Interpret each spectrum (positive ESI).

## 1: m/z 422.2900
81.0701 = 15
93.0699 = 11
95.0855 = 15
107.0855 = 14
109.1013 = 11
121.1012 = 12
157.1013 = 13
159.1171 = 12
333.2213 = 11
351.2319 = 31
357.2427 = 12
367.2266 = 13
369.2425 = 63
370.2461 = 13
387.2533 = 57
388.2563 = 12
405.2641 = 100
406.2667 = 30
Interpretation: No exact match. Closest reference: Dehydrocholic acid, CC(CCC(=O)O)C1CCC2C3C(=O)CC4CC(=O)CCC4(C)C3CC(=O)C12C ([M+NH4]+ 420.2744), shifted by +2.0157 (+H2). So [M+NH4]+ of C24H36O5. The link is tentative. It comes off at 3.9 min.
Fragment ions: m/z 405.2641 C24H37O5+ (NH3 lost); m/z 387.2533 C24H35O4+ (H2O + NH3 lost); m/z 369.2425 C24H33O3+ (2 H2O + NH3 lost); m/z 351.2319 C24H31O2+ (H9NO3 lost); m/z 333.2213 C24H29O+ (H11NO4 lost); m/z 159.1171 C12H15+; m/z 157.1013 C12H13+; m/z 109.1013 C8H13+; m/z 107.0855 C8H11+; m/z 95.0855 C7H11+; m/z 93.0699 C7H9+; m/z 81.0701 C6H9+

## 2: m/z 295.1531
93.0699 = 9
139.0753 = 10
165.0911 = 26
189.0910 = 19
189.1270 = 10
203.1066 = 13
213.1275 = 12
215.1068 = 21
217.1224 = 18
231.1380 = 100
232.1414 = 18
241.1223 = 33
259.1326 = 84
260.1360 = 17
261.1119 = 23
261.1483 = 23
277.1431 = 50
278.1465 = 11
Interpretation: Ion C16H23O5+, likely [M+H]+ of C16H22O5; structure open. (p = 0.78). It comes off at 3.6 min.
Fragment ions: m/z 277.1431 C16H21O4+ (H2O lost); m/z 261.1119 C15H17O4+ (CH6O lost); m/z 259.1326 C16H19O3+ (2 H2O lost); m/z 241.1223 C16H17O2+ (3 H2O lost); m/z 231.1380 C15H19O2+ (CH2O2 + H2O lost); m/z 217.1224 C14H17O2+ (C2H6O3 lost); m/z 215.1068 C14H15O2+ (C2H8O3 lost); m/z 213.1275 C15H17O+ (CH6O4 lost); m/z 203.1066 C13H15O2+ (C3H8O3 lost); m/z 189.1270 C13H17O+; m/z 189.0910 C12H13O2+; m/z 165.0911 C10H13O2+; m/z 139.0753 C8H11O2+; m/z 93.0699 C7H9+
Chance of each structure for C16H22O5 [M+H]+: Tocopheronic acid, CC1=C(C)C(=O)C(CCC(C)(O)CCC(=O)O)=C(C)C1=O 0.48; other 0.52

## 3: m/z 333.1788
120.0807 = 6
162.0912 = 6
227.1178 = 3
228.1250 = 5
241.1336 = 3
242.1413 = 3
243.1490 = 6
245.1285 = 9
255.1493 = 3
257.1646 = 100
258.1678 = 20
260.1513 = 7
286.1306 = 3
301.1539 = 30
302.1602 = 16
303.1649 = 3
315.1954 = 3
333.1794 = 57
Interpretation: Ion C18H25N2O4+, likely [M+H]+ of C18H24N2O4; structure open. (p = 0.98). It comes off at 3.3 min.
Fragment ions: m/z 333.1794 C18H25N2O4+ precursor; m/z 302.1602 C17H22N2O3+•; m/z 301.1539 C17H21N2O3+ (CH4O lost); m/z 257.1646 C16H21N2O+ (C2H4O3 lost); m/z 245.1285 C14H17N2O2+ (C4H8O2 lost); m/z 243.1490 C15H19N2O+ (C3H6O3 lost); m/z 162.0912 C10H12NO+; m/z 120.0807 C8H10N+

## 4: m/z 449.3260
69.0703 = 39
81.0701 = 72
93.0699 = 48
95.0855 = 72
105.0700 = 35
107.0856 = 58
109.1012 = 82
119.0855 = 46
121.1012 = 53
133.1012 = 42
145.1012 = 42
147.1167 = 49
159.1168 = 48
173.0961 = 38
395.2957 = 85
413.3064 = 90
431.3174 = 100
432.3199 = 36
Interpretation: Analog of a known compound (CC(CCC(=O)O)C1CCC2C3CC(=O)C4CC(O)CCC4(C)C3CCC12C); mass difference +58.0419, +C3H6O. Formula C27H44O5, [M+H]+. The scaffold is a hypothesis. It comes off at 3.7 min.
Fragment ions: m/z 431.3174 C27H43O4+ (H2O lost); m/z 413.3064 C27H41O3+ (2 H2O lost); m/z 395.2957 C27H39O2+ (3 H2O lost); m/z 159.1168 C12H15+; m/z 147.1167 C11H15+; m/z 145.1012 C11H13+; m/z 133.1012 C10H13+; m/z 119.0855 C9H11+; m/z 109.1012 C8H13+; m/z 107.0856 C8H11+; m/z 105.0700 C8H9+; m/z 95.0855 C7H11+; m/z 93.0699 C7H9+; m/z 81.0701 C6H9+; m/z 69.0703 C5H9+

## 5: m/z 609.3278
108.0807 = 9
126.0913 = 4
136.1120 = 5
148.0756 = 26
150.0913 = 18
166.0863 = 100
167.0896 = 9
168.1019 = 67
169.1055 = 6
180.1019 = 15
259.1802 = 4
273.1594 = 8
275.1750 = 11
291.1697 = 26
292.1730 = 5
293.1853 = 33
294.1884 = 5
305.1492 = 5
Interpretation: Composition C33H45N4O7+; not identified further. Likely class: Tetrapyrroles and derivatives. (p = 0.96). It comes off at 3.8 min.
Fragment ions: m/z 305.1492 C16H21N2O4+; m/z 293.1853 C16H25N2O3+; m/z 291.1697 C16H23N2O3+; m/z 275.1750 C16H23N2O2+; m/z 273.1594 C16H21N2O2+; m/z 259.1802 C16H23N2O+; m/z 180.1019 C10H14NO2+; m/z 168.1019 C9H14NO2+; m/z 166.0863 C9H12NO2+; m/z 150.0913 C9H12NO+; m/z 148.0756 C9H10NO+; m/z 136.1120 C9H14N+; m/z 108.0807 C7H10N+

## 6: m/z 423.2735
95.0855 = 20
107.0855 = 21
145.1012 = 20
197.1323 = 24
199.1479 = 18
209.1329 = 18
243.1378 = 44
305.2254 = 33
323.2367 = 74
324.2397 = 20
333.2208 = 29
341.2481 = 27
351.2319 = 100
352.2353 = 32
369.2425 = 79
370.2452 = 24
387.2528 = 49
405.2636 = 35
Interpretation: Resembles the [M+H]+ spectrum of 3a-7,12-diketo-cholanic-acid (CC(CCC(=O)O)C1CCC2C3C(=O)CC4CC(O)CCC4(C)C3CC(=O)C12C, m/z 405.2636); the precursor differs by +H2O. That gives C24H39O6+. The formula is firmer than the structure. It comes off at 3.3 min.
Fragment ions: m/z 405.2636 C24H37O5+ (H2O lost); m/z 387.2528 C24H35O4+ (2 H2O lost); m/z 369.2425 C24H33O3+ (3 H2O lost); m/z 351.2319 C24H31O2+ (H8O4 lost); m/z 341.2481 C23H33O2+ (CH6O4 lost); m/z 333.2208 C24H29O+ (H10O5 lost); m/z 323.2367 C23H31O+; m/z 305.2254 C23H29+; m/z 209.1329 C16H17+; m/z 199.1479 C15H19+; m/z 197.1323 C15H17+; m/z 145.1012 C11H13+; m/z 107.0855 C8H11+; m/z 95.0855 C7H11+

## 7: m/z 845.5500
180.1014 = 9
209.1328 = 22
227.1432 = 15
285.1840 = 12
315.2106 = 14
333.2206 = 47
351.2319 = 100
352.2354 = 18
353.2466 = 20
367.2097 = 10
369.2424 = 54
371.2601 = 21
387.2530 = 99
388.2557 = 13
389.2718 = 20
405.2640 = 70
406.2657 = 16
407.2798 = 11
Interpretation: No confident match or formula. It comes off at 3.5 min.

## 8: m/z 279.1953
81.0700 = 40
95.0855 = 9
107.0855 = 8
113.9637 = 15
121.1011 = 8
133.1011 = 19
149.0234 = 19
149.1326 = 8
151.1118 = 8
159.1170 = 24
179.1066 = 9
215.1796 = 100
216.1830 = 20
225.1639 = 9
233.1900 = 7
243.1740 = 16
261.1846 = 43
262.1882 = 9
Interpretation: Ion C17H27O3+, likely [M+H]+ of C17H26O3; structure open. (p = 0.75). It comes off at 3.5 min.
Fragment ions: m/z 261.1846 C17H25O2+ (H2O lost); m/z 243.1740 C17H23O+ (2 H2O lost); m/z 233.1900 C16H25O+ (CH2O2 lost); m/z 225.1639 C17H21+ (3 H2O lost); m/z 215.1796 C16H23+ (CH2O2 + H2O lost); m/z 179.1066 C11H15O2+; m/z 159.1170 C12H15+; m/z 151.1118 C10H15O+; m/z 149.1326 C11H17+; m/z 133.1011 C10H13+; m/z 107.0855 C8H11+; m/z 95.0855 C7H11+; m/z 81.0700 C6H9+

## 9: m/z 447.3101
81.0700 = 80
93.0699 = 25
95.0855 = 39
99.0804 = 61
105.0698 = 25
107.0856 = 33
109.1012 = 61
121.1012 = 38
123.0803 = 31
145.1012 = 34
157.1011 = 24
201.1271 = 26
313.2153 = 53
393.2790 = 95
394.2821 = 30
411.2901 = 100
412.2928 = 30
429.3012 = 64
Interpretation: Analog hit: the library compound | CC(C(O)CCC(C)(C)O)C1CCC2(O)C3=C(CCC12C)C1(C)CC(O)C(O)CC1C(=O)C3 | [M+H]+ | delta -18.0106 | -H2O. Ion formula C27H43O5+. The link is tentative. It comes off at 3.1 min.
Fragment ions: m/z 429.3012 C27H41O4+ (H2O lost); m/z 411.2901 C27H39O3+ (2 H2O lost); m/z 393.2790 C27H37O2+ (3 H2O lost); m/z 313.2153 C21H29O2+; m/z 157.1011 C12H13+; m/z 145.1012 C11H13+; m/z 109.1012 C8H13+; m/z 107.0856 C8H11+; m/z 105.0698 C8H9+; m/z 99.0804 C6H11O+; m/z 95.0855 C7H11+; m/z 93.0699 C7H9+; m/z 81.0700 C6H9+

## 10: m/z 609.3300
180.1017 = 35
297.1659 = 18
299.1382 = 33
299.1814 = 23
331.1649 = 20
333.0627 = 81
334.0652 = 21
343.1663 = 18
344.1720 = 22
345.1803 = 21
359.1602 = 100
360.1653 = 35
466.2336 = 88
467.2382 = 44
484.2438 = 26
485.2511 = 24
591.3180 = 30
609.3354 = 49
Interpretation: Ion C33H45N4O7+, likely [M+H]+ of C33H44N4O7; structure open. Likely class: Tetrapyrroles and derivatives. (p = 0.95). It comes off at 3.1 min.
Fragment ions: m/z 609.3354 C33H45N4O7+ precursor; m/z 591.3180 C33H43N4O6+ (H2O lost); m/z 485.2511 C28H37O7+; m/z 484.2438 C26H34N3O6+; m/z 466.2336 C26H32N3O5+; m/z 359.1602 C19H23N2O5+; m/z 345.1803 C19H25N2O4+; m/z 344.1720 C16H26NO7+; m/z 343.1663 C19H23N2O4+; m/z 333.0627 C17H9N4O4+; m/z 331.1649 C18H23N2O4+; m/z 299.1382 C17H19N2O3+; m/z 180.1017 C10H14NO2+

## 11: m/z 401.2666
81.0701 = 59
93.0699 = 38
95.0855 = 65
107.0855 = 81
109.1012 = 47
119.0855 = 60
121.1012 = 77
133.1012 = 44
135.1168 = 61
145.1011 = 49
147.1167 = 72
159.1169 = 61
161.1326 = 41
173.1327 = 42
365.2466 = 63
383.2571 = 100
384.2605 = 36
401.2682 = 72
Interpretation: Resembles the [M+H-H2O]+ spectrum of 9-acetyl-17-hydroxy-10,14-dimethyl-20-oxahexacyclo[11.9.0.0<2,10>.0<4,9>.0<14, 19>.0<19,21>]docosane (CC(=O)C12CCCCC1CC1C3CC4OC45CC(O)CCC5(C)C3CCC12C, m/z 369.2788); the precursor differs by +O2. Ion formula C25H37O4+. The scaffold is a hypothesis. It comes off at 4.1 min.
Fragment ions: m/z 401.2682 C25H37O4+ precursor; m/z 383.2571 C25H35O3+ (H2O lost); m/z 365.2466 C25H33O2+ (2 H2O lost); m/z 173.1327 C13H17+; m/z 161.1326 C12H17+; m/z 159.1169 C12H15+; m/z 147.1167 C11H15+; m/z 145.1011 C11H13+; m/z 135.1168 C10H15+; m/z 133.1012 C10H13+; m/z 119.0855 C9H11+; m/z 109.1012 C8H13+; m/z 107.0855 C8H11+; m/z 95.0855 C7H11+; m/z 93.0699 C7H9+; m/z 81.0701 C6H9+

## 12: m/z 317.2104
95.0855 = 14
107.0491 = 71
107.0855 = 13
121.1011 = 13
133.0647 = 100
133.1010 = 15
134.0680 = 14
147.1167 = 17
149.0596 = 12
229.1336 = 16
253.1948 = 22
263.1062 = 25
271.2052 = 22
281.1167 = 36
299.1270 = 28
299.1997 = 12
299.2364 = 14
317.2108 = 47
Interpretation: Composition C20H29O3+; not identified further. (p = 0.99). It comes off at 3.6 min.
Fragment ions: m/z 317.2108 C20H29O3+ precursor; m/z 299.1997 C20H27O2+ (H2O lost); m/z 271.2052 C19H27O+ (CH2O2 lost); m/z 253.1948 C19H25+ (CH2O2 + H2O lost); m/z 149.0596 C9H9O2+; m/z 147.1167 C11H15+; m/z 133.1010 C10H13+; m/z 133.0647 C9H9O+; m/z 107.0855 C8H11+; m/z 107.0491 C7H7O+; m/z 95.0855 C7H11+

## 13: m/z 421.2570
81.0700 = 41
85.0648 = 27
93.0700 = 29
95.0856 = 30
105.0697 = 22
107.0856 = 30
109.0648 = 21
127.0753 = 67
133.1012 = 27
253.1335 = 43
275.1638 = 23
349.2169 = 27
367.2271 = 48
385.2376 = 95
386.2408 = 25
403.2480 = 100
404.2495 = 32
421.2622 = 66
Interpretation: Ion formula probably C24H37O6+. (p = 0.80). It comes off at 3.1 min.
Fragment ions: m/z 421.2622 C24H37O6+ precursor; m/z 403.2480 C24H35O5+ (H2O lost); m/z 385.2376 C24H33O4+ (2 H2O lost); m/z 367.2271 C24H31O3+ (3 H2O lost); m/z 349.2169 C24H29O2+ (H8O4 lost); m/z 275.1638 C17H23O3+; m/z 133.1012 C10H13+; m/z 127.0753 C7H11O2+; m/z 109.0648 C7H9O+; m/z 107.0856 C8H11+; m/z 105.0697 C8H9+; m/z 95.0856 C7H11+; m/z 93.0700 C7H9+; m/z 85.0648 C5H9O+; m/z 81.0700 C6H9+

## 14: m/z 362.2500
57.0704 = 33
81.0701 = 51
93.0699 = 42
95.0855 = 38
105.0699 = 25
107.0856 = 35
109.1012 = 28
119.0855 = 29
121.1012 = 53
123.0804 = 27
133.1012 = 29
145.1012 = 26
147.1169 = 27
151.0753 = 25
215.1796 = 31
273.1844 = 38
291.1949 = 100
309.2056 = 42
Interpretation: Ion C18H36NO6+, likely [M+NH4]+ of C18H32O6; structure open. (p = 0.95). It comes off at 3.1 min.
Fragment ions: m/z 309.2056 C18H29O4+ (2 H2O + NH3 lost); m/z 291.1949 C18H27O3+ (H9NO3 lost); m/z 273.1844 C18H25O2+ (H11NO4 lost); m/z 215.1796 C16H23+; m/z 151.0753 C9H11O2+; m/z 147.1169 C11H15+; m/z 145.1012 C11H13+; m/z 133.1012 C10H13+; m/z 123.0804 C8H11O+; m/z 119.0855 C9H11+; m/z 109.1012 C8H13+; m/z 107.0856 C8H11+; m/z 105.0699 C8H9+; m/z 95.0855 C7H11+; m/z 93.0699 C7H9+; m/z 81.0701 C6H9+; m/z 57.0704 C4H9+
Chance of each structure for C18H32O6 [M+NH4]+: delta14-10-PhytoF, CCC(O)C=CC1OC(C(O)CCCCCCCC(=O)O)CC1O 0.12; delta14-9-PhytoF, CCC(O)C=CC(O)C1CC(O)C(CCCCCCCC(=O)O)O1 0.06; FA 18:2+4O, CCC(O)C1CC(O)C(C=CC(O)CCCCCCCC(=O)O)O1 0.06; delta10-13-PhytoF, CCC1OC(C(O)C=CC(O)CCCCCCCC(=O)O)CC1O 0.05; other 0.71

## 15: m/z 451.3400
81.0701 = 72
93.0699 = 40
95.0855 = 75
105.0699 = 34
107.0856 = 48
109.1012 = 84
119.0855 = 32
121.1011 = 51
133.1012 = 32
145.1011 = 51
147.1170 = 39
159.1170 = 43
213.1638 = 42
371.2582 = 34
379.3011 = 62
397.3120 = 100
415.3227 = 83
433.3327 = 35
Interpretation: Ion C27H47O5+, likely [M+H]+ of C27H46O5; structure open. Likely class: Steroids and steroid derivatives. (p = 0.71). It comes off at 4.1 min.
Fragment ions: m/z 433.3327 C27H45O4+ (H2O lost); m/z 415.3227 C27H43O3+ (2 H2O lost); m/z 397.3120 C27H41O2+ (3 H2O lost); m/z 379.3011 C27H39O+ (H8O4 lost); m/z 371.2582 C24H35O3+ (C3H12O2 lost); m/z 213.1638 C16H21+; m/z 159.1170 C12H15+; m/z 147.1170 C11H15+; m/z 145.1011 C11H13+; m/z 133.1012 C10H13+; m/z 119.0855 C9H11+; m/z 109.1012 C8H13+; m/z 107.0856 C8H11+; m/z 105.0699 C8H9+; m/z 95.0855 C7H11+; m/z 93.0699 C7H9+; m/z 81.0701 C6H9+

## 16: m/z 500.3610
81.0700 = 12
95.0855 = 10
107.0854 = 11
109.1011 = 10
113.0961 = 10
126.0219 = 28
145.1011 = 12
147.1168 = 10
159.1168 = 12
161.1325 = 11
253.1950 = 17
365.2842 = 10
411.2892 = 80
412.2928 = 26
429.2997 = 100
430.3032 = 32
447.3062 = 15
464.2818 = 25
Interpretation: Ion C27H50NO7+, likely [M+NH4]+ of C27H46O7; structure open. Likely class: Steroids and steroid derivatives. (p = 0.94). It comes off at 3.5 min.
Fragment ions: m/z 429.2997 C27H41O4+ (H9NO3 lost); m/z 411.2892 C27H39O3+ (H11NO4 lost); m/z 365.2842 C26H37O+; m/z 253.1950 C19H25+; m/z 161.1325 C12H17+; m/z 159.1168 C12H15+; m/z 147.1168 C11H15+; m/z 145.1011 C11H13+; m/z 113.0961 C7H13O+; m/z 109.1011 C8H13+; m/z 107.0854 C8H11+; m/z 95.0855 C7H11+; m/z 81.0700 C6H9+

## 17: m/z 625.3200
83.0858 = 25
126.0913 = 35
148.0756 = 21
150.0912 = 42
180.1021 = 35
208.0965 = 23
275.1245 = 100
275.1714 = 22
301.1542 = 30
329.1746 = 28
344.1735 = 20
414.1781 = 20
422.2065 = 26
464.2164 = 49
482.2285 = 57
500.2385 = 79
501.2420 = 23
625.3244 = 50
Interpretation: Ion C33H45N4O8+, likely [M+H]+ of C33H44N4O8; structure open. Likely class: Tetrapyrroles and derivatives. (p = 0.91). It comes off at 3.9 min.
Fragment ions: m/z 625.3244 C33H45N4O8+ precursor; m/z 500.2385 C26H34N3O7+; m/z 482.2285 C26H32N3O6+; m/z 464.2164 C26H30N3O5+; m/z 422.2065 C24H28N3O4+; m/z 414.1781 C22H26N2O6+•; m/z 301.1542 C17H21N2O3+; m/z 275.1714 C11H23N4O4+; m/z 275.1245 C11H19N2O6+; m/z 208.0965 C11H14NO3+; m/z 180.1021 C10H14NO2+; m/z 150.0912 C9H12NO+; m/z 148.0756 C9H10NO+; m/z 126.0913 C7H12NO+; m/z 83.0858 C6H11+

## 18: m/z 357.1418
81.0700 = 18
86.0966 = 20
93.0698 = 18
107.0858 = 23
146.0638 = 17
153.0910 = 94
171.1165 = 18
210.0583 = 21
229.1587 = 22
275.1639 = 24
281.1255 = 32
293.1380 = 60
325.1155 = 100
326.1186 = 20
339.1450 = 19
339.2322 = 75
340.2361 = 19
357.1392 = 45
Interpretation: Ion C17H22N2NaO5+, likely [M+Na]+ of C17H22N2O5; structure open. This ion alone may not settle the call. (p = 0.92). It comes off at 3.0 min.
Fragment ions: m/z 357.1392 C17H22N2NaO5+ precursor; m/z 325.1155 C16H18N2NaO4+ (CH4O lost); m/z 281.1255 C15H18N2NaO2+ (C2H4O3 lost); m/z 229.1587 C16H21O+; m/z 171.1165 C13H15+; m/z 153.0910 C9H13O2+; m/z 107.0858 C8H11+; m/z 93.0698 C7H9+; m/z 86.0966 C5H12N+; m/z 81.0700 C6H9+

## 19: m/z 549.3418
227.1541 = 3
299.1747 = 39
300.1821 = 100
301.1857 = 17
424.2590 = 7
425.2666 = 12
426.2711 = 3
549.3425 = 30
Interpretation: No annotation. It comes off at 3.7 min.

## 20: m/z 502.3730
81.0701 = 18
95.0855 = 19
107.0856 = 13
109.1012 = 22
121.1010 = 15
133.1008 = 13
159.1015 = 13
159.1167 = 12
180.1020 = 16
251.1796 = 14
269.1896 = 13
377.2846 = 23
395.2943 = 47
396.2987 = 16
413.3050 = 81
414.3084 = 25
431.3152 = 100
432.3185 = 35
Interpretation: Ion C27H52NO7+, likely [M+NH4]+ of C27H48O7; structure open. Likely class: Steroids and steroid derivatives. (p = 0.93). It comes off at 3.1 min.
Fragment ions: m/z 431.3152 C27H43O4+ (H9NO3 lost); m/z 413.3050 C27H41O3+ (H11NO4 lost); m/z 269.1896 C19H25O+; m/z 251.1796 C19H23+; m/z 180.1020 C10H14NO2+; m/z 159.1167 C12H15+; m/z 159.1015 C8H15O3+; m/z 133.1008 C10H13+; m/z 109.1012 C8H13+; m/z 107.0856 C8H11+; m/z 95.0855 C7H11+; m/z 81.0701 C6H9+

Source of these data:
Organism or sample type: Rattus norvegicus
Instrument: Q Exactive
Sample: material: feces
Data set: ONR RatStudy
Keywords: Sleep Deprivation
